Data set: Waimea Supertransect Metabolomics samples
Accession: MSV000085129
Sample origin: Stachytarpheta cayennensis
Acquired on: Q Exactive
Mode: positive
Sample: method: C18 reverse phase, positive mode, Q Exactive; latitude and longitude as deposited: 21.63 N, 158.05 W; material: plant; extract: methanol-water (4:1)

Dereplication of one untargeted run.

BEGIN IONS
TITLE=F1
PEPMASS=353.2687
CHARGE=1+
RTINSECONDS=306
79.0549 25 C6H7+
81.0705 78 C6H9+
93.0704 42 C7H9+
95.0861 68 C7H11+
107.0860 34 C8H11+
109.1015 40 C8H13+
121.1014 44 C9H13+
123.1171 29 C9H15+
131.0857 29 C10H11+
133.1014 22 C10H13+
135.1169 44 C10H15+
145.1012 23 C11H13+
149.1327 31 C11H17+
159.1169 22 C12H15+ (loss of C9H22O4)
163.1483 22 C12H19+ (loss of C9H18O4)
173.1326 31 C13H17+ (loss of C8H20O4)
243.2108 40 C18H27+ (loss of C3H10O4)
261.2213 100 C18H29O+ (loss of C3H8O3)
END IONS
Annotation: Composition C21H37O4+; not identified further.

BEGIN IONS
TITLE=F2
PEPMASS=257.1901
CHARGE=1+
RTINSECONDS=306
93.0706 23 C7H9+ (loss of C11H16O)
105.0701 17 C8H9+ (loss of C10H16O)
107.0860 17 C8H11+ (loss of C10H14O)
119.0860 25 C9H11+ (loss of C9H14O)
121.1015 91 C9H13+ (loss of C9H12O)
131.0858 17 C10H11+ (loss of C8H14O)
135.0807 40 C9H11O+ (loss of C9H14)
143.0858 18 C11H11+ (loss of C7H14O)
145.1014 31 C11H13+ (loss of C7H12O)
157.1010 25 C12H13+ (loss of C6H12O)
159.1169 26 C12H15+ (loss of C6H10O)
169.1022 16 C13H13+ (loss of C5H12O)
171.1162 18 C13H15+ (loss of C5H10O)
173.1329 30 C13H17+ (loss of C5H8O)
199.1484 49 C15H19+ (loss of C3H6O)
213.1634 17 C16H21+ (loss of C2H4O)
239.1798 25 C18H23+ (loss of H2O)
257.1903 100 C18H25O+ (precursor)
END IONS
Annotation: Composition C18H25O+; not identified further.

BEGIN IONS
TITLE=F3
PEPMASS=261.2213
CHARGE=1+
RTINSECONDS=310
79.0549 13 C6H7+ (loss of C12H22O)
81.0705 17 C6H9+ (loss of C12H20O)
93.0706 20 C7H9+ (loss of C11H20O)
95.0858 16 C7H11+ (loss of C11H18O)
107.0859 24 C8H11+ (loss of C10H18O)
109.1015 13 C8H13+ (loss of C10H16O)
121.1016 32 C9H13+ (loss of C9H16O)
133.1017 10 C10H13+ (loss of C8H16O)
135.1169 23 C10H15+ (loss of C8H14O)
145.1015 15 C11H13+ (loss of C7H16O)
147.1172 15 C11H15+ (loss of C7H14O)
149.1330 25 C11H17+ (loss of C7H12O)
159.1171 12 C12H15+ (loss of C6H14O)
163.1485 16 C12H19+ (loss of C6H10O)
173.1325 11 C13H17+ (loss of C5H12O)
237.9094 14
243.2107 46 C18H27+ (loss of H2O)
261.2215 100 C18H29O+ (precursor)
END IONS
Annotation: Composition C18H29O+; not identified further.

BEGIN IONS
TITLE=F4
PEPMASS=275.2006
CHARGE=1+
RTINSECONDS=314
91.0548 28 C7H7+ (loss of C11H20O2)
93.0704 27 C7H9+ (loss of C11H18O2)
105.0703 55 C8H9+ (loss of C10H18O2)
107.0860 33 C8H11+ (loss of C10H16O2)
111.0808 22 C7H11O+ (loss of C11H16O)
119.0857 61 C9H11+ (loss of C9H16O2)
121.1015 35 C9H13+ (loss of C9H14O2)
131.0857 50 C10H11+ (loss of C8H16O2)
133.1014 78 C10H13+ (loss of C8H14O2)
135.0806 40 C9H11O+ (loss of C9H16O)
145.1012 42 C11H13+ (loss of C7H14O2)
147.1170 29 C11H15+ (loss of C7H12O2)
157.1012 49 C12H13+ (loss of C6H14O2)
159.1168 51 C12H15+ (loss of C6H12O2)
173.1326 100 C13H17+ (loss of C5H10O2)
199.1479 31 C15H19+ (loss of C3H8O2)
257.1902 32 C18H25O+ (loss of H2O)
275.2007 81 C18H27O2+ (precursor)
END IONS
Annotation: Composition C18H27O2+; not identified further.

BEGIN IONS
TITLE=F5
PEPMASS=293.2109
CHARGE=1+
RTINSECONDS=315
79.0550 29 C6H7+
81.0706 78 C6H9+
91.0548 31 C7H7+
93.0704 35 C7H9+
95.0860 38 C7H11+ (loss of C11H18O3)
105.0703 50 C8H9+ (loss of C10H20O3)
107.0861 31 C8H11+ (loss of C10H18O3)
109.0654 24 C7H9O+ (loss of C11H20O2)
109.1016 32 C8H13+ (loss of C10H16O3)
119.0858 52 C9H11+ (loss of C9H18O3)
121.1016 24 C9H13+ (loss of C9H16O3)
131.0855 18 C10H11+ (loss of C8H18O3)
133.1014 48 C10H13+ (loss of C8H16O3)
145.1012 25 C11H13+ (loss of C7H16O3)
147.1168 32 C11H15+ (loss of C7H14O3)
159.1173 27 C12H15+ (loss of C6H14O3)
275.2007 100 C18H27O2+ (loss of H2O)
293.2110 34 C18H29O3+ (precursor)
END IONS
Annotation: Composition C18H29O3+; not identified further.

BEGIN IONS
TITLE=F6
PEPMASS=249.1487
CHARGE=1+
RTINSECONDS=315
81.0704 5 C6H9+ (loss of C9H12O3)
83.0498 100 C5H7O+ (loss of C10H14O2)
84.9602 6
93.0706 5 C7H9+ (loss of C8H12O3)
105.0703 14 C8H9+ (loss of C7H12O3)
119.0857 13 C9H11+ (loss of C6H10O3)
125.9864 8
147.0807 9 C10H11O+ (loss of C5H10O2)
203.1431 15 C14H19O+ (loss of CH2O2)
231.1379 7 C15H19O2+ (loss of H2O)
END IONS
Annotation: Composition C15H21O3+; not identified further. Likely class: Prenol lipids.

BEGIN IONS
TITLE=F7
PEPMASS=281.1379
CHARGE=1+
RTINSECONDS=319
81.0344 4 C5H5O+
82.9459 4
83.0500 11 C5H7O+ (loss of C10H14O4)
85.0294 9 C4H5O2+ (loss of C11H16O3)
91.0401 4 C3H7O3+ (loss of C12H14O2)
107.0860 55 C8H11+ (loss of C7H10O5)
111.0447 6 C6H7O2+ (loss of C9H14O3)
119.0864 8 C9H11+ (loss of C6H10O5)
129.0553 7 C6H9O3+ (loss of C9H12O2)
135.0806 100 C9H11O+ (loss of C6H10O4)
147.0656 6 C6H11O4+ (loss of C9H10O)
END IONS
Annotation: Composition C15H21O5+; not identified further.
Candidates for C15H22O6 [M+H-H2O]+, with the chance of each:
- Cc1ccc(C2OC(CO)C(O)C(C(O)CO)O2)cc1C: 0.09
- Cc1ccc(C2OCC(O)C(C(O)C(O)CO)O2)c(C)c1: 0.05
- something else: 0.86

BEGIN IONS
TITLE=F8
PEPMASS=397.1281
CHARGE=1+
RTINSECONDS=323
131.0493 6 C9H7O+
159.0441 48 C10H7O2+
189.0547 17 C11H9O3+
191.0703 100 C11H11O3+
365.1020 9 C21H17O6+ (loss of CH4O)
397.1278 4 C22H21O7+ (precursor)
END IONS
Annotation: Composition C22H21O7+; not identified further.

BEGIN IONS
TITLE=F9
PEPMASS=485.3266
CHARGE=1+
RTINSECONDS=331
95.0860 28 C7H11+
107.0860 12 C8H11+
109.1016 9 C8H13+
119.0859 12 C9H11+
121.1014 20 C9H13+
133.1013 14 C10H13+
135.1170 22 C10H15+
145.1009 10 C11H13+
147.1171 10 C11H15+
159.1169 13 C12H15+
173.1323 9 C13H17+
187.1482 16 C14H19+
189.1638 75 C14H21+
191.1794 100 C14H23+
207.1744 48 C14H23O+
217.1225 14 C14H17O2+
263.1281 22 C15H19O4+
467.3154 19 C30H43O4+ (loss of H2O)
END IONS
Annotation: Composition C30H45O5+; not identified further.

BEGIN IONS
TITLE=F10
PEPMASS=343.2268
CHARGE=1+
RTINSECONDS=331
81.0705 26 C6H9+
93.0704 49 C7H9+
95.0497 45 C6H7O+
95.0862 47 C7H11+
97.0652 18 C6H9O+
105.0703 53 C8H9+
107.0859 52 C8H11+
117.0703 30 C9H9+
119.0860 29 C9H11+
123.0809 19 C8H11O+
135.0802 26 C9H11O+
145.1013 100 C11H13+ (loss of C11H18O3)
147.0804 19 C10H11O+ (loss of C12H20O2)
151.0754 53 C9H11O2+ (loss of C13H20O)
163.1116 43 C11H15O+ (loss of C11H16O2)
165.0913 21 C10H13O2+ (loss of C12H18O)
221.1536 35 C14H21O2+ (loss of C8H10O)
343.2264 56 C22H31O3+ (precursor)
END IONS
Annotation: Composition C22H31O3+; not identified further.

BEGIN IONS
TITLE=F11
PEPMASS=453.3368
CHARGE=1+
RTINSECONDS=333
95.0861 67 C7H11+
107.0859 51 C8H11+
109.1016 68 C8H13+
119.0858 91 C9H11+
121.1013 43 C9H13+
133.1013 56 C10H13+
145.1012 65 C11H13+
147.1170 43 C11H15+
159.1170 57 C12H15+
161.1325 36 C12H17+
175.1481 35 C13H19+
187.1481 100 C14H19+
189.1637 76 C14H21+
201.1639 74 C15H21+
203.1793 39 C15H23+
207.1742 36 C14H23O+
213.1638 38 C16H21+
435.3262 34 C30H43O2+ (loss of H2O)
END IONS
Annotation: Composition C30H45O3+; not identified further.

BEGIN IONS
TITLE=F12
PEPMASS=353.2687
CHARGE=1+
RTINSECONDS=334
79.0549 29 C6H7+
81.0705 88 C6H9+
93.0704 54 C7H9+
95.0860 81 C7H11+
107.0859 41 C8H11+
109.1016 49 C8H13+
121.1014 50 C9H13+
123.1170 26 C9H15+
131.0857 28 C10H11+
135.1169 46 C10H15+
145.1013 28 C11H13+
147.1169 23 C11H15+
149.1326 38 C11H17+
159.1169 26 C12H15+ (loss of C9H22O4)
163.1482 26 C12H19+ (loss of C9H18O4)
173.1326 30 C13H17+ (loss of C8H20O4)
243.2107 37 C18H27+ (loss of C3H10O4)
261.2213 100 C18H29O+ (loss of C3H8O3)
END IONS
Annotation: Composition C21H37O4+; not identified further.

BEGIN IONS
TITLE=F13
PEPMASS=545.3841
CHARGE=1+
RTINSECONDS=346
79.0549 79 C6H7+
81.0341 100 C5H5O+
81.0705 94 C6H9+
83.0861 70 C6H11+
91.0547 74 C7H7+
93.0705 76 C7H9+
95.0496 57 C6H7O+
95.0860 63 C7H11+
105.0703 54 C8H9+
107.0860 48 C8H11+
119.0857 59 C9H11+
121.1013 62 C9H13+
131.0856 50 C10H11+
133.1015 44 C10H13+
147.1169 42 C11H15+
193.1224 74 C12H17O2+
211.1324 55 C12H19O3+
545.3831 86 C33H53O6+ (precursor)
END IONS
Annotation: Composition C33H53O6+; not identified further.

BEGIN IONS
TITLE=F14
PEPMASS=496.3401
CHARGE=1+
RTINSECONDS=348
86.0969 23 C5H12N+
104.1074 93 C5H14NO+
124.9998 7 C2H6O4P+
184.0733 100 C5H15NO4P+
478.3295 12 C24H49NO6P+ (loss of H2O)
496.3408 12 C24H51NO7P+ (precursor)
END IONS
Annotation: Fragments are those of a lysophosphatidylcholine. Mass fits LPC 16:0, C24H50NO7P, as [M+H]+.

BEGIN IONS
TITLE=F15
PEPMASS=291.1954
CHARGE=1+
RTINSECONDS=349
81.0705 9 C6H9+
91.0547 11 C7H7+
93.0704 10 C7H9+ (loss of C11H18O3)
95.0497 100 C6H7O+ (loss of C12H20O2)
95.0861 8 C7H11+ (loss of C11H16O3)
105.0703 8 C8H9+ (loss of C10H18O3)
107.0497 11 C7H7O+ (loss of C11H20O2)
107.0859 8 C8H11+ (loss of C10H16O3)
109.0655 5 C7H9O+ (loss of C11H18O2)
119.0857 9 C9H11+ (loss of C9H16O3)
121.0652 10 C8H9O+ (loss of C10H18O2)
131.0857 13 C10H11+ (loss of C8H16O3)
135.1174 5 C10H15+ (loss of C8H12O3)
137.0606 5 C8H9O2+ (loss of C10H18O)
143.0855 6 C11H11+ (loss of C7H16O3)
145.1017 11 C11H13+ (loss of C7H14O3)
273.1855 20 C18H25O2+ (loss of H2O)
291.1942 7 C18H27O3+ (precursor)
END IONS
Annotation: Composition C18H27O3+; not identified further.

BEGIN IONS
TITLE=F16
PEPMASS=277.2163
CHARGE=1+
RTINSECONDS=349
79.0549 62 C6H7+ (loss of C12H22O2)
81.0705 33 C6H9+ (loss of C12H20O2)
91.0548 20 C7H7+ (loss of C11H22O2)
93.0704 100 C7H9+ (loss of C11H20O2)
95.0861 26 C7H11+ (loss of C11H18O2)
105.0703 15 C8H9+ (loss of C10H20O2)
107.0859 60 C8H11+ (loss of C10H18O2)
109.1015 15 C8H13+ (loss of C10H16O2)
119.0858 15 C9H11+ (loss of C9H18O2)
121.1014 66 C9H13+ (loss of C9H16O2)
131.0856 7 C10H11+ (loss of C8H18O2)
133.1013 21 C10H13+ (loss of C8H16O2)
135.1170 73 C10H15+ (loss of C8H14O2)
147.1169 12 C11H15+ (loss of C7H14O2)
149.1326 29 C11H17+ (loss of C7H12O2)
161.1325 8 C12H17+ (loss of C6H12O2)
163.1480 9 C12H19+ (loss of C6H10O2)
277.2162 54 C18H29O2+ (precursor)
END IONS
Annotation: Composition C18H29O2+; not identified further.

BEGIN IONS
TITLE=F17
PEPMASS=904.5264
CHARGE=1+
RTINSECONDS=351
79.0549 23 C6H7+
81.0341 54 C5H5O+
81.0705 34 C6H9+
83.0862 41 C6H11+
91.0548 24 C7H7+
93.0704 28 C7H9+
95.0497 26 C6H7O+
95.0860 25 C7H11+
119.0858 24 C9H11+
131.0856 21 C10H11+
147.1168 27 C11H15+
157.1012 26 C12H13+
175.1117 33 C12H15O+
193.1224 89 C12H17O2+
211.1328 100 C12H19O3+
285.1696 93 C15H25O5+
335.2580 91 C21H35O3+
545.3838 84 C33H53O6+
END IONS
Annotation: Ion C45H78NO17+, likely [M+NH4]+ of C45H74O17; structure open.

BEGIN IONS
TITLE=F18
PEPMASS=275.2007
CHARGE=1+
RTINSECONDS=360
79.0548 18 C6H7+ (loss of C12H20O2)
81.0705 40 C6H9+ (loss of C12H18O2)
91.0548 50 C7H7+ (loss of C11H20O2)
93.0704 21 C7H9+ (loss of C11H18O2)
95.0861 19 C7H11+ (loss of C11H16O2)
97.0654 15 C6H9O+ (loss of C12H18O)
105.0703 100 C8H9+ (loss of C10H18O2)
107.0857 13 C8H11+ (loss of C10H16O2)
117.0700 15 C9H9+ (loss of C9H18O2)
119.0858 44 C9H11+ (loss of C9H16O2)
131.0858 23 C10H11+ (loss of C8H16O2)
133.1013 77 C10H13+ (loss of C8H14O2)
143.0864 7 C11H11+ (loss of C7H16O2)
145.1015 20 C11H13+ (loss of C7H14O2)
147.1169 29 C11H15+ (loss of C7H12O2)
159.1172 10 C12H15+ (loss of C6H12O2)
210.9520 10
275.2005 69 C18H27O2+ (precursor)
END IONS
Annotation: Composition C18H27O2+; not identified further. Likely class: Fatty Acyls.

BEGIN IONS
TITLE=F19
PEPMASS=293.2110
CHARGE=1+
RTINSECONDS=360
79.0548 25 C6H7+
81.0341 24 C5H5O+
81.0705 67 C6H9+
91.0548 48 C7H7+
93.0704 30 C7H9+
95.0860 32 C7H11+ (loss of C11H18O3)
97.0653 21 C6H9O+ (loss of C12H20O2)
105.0703 100 C8H9+ (loss of C10H20O3)
107.0495 20 C7H7O+ (loss of C11H22O2)
107.0859 18 C8H11+ (loss of C10H18O3)
119.0858 53 C9H11+ (loss of C9H18O3)
131.0856 33 C10H11+ (loss of C8H18O3)
133.1013 78 C10H13+ (loss of C8H16O3)
135.1170 19 C10H15+ (loss of C8H14O3)
145.1012 28 C11H13+ (loss of C7H16O3)
147.1168 29 C11H15+ (loss of C7H14O3)
159.1168 27 C12H15+ (loss of C6H14O3)
275.2005 48 C18H27O2+ (loss of H2O)
END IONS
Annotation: Ion C18H29O3+, likely [M+H]+ of C18H28O3; structure open.

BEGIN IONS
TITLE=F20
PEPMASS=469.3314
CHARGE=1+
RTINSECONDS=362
95.0860 78 C7H11+
107.0859 49 C8H11+
109.1015 52 C8H13+
119.0857 68 C9H11+
121.1014 79 C9H13+
133.1012 43 C10H13+
145.1011 63 C11H13+
157.1013 55 C12H13+
159.1170 77 C12H15+
163.1483 52 C12H19+
173.1325 93 C13H17+
185.1326 50 C14H17+
187.1479 99 C14H19+
189.1638 46 C14H21+
191.1795 100 C14H23+
197.1326 53 C15H17+
199.1481 69 C15H19+
215.1434 53 C15H19O+
END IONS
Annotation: Level 3: related to the [M+H]+ ion of Machaerogenin, CC1(CO)CC2C3=CCC4C5(C)CCC(O)C(C)(C)C5CCC4(C)C3(C)CCC23CC1OC3=O, with -H2 (-2.0157 Da). That gives C30H44O4 ([M+H]+). Most simply two fewer hydrogens (one more ring or double bond), position undetermined. Treat the relationship as a lead only.
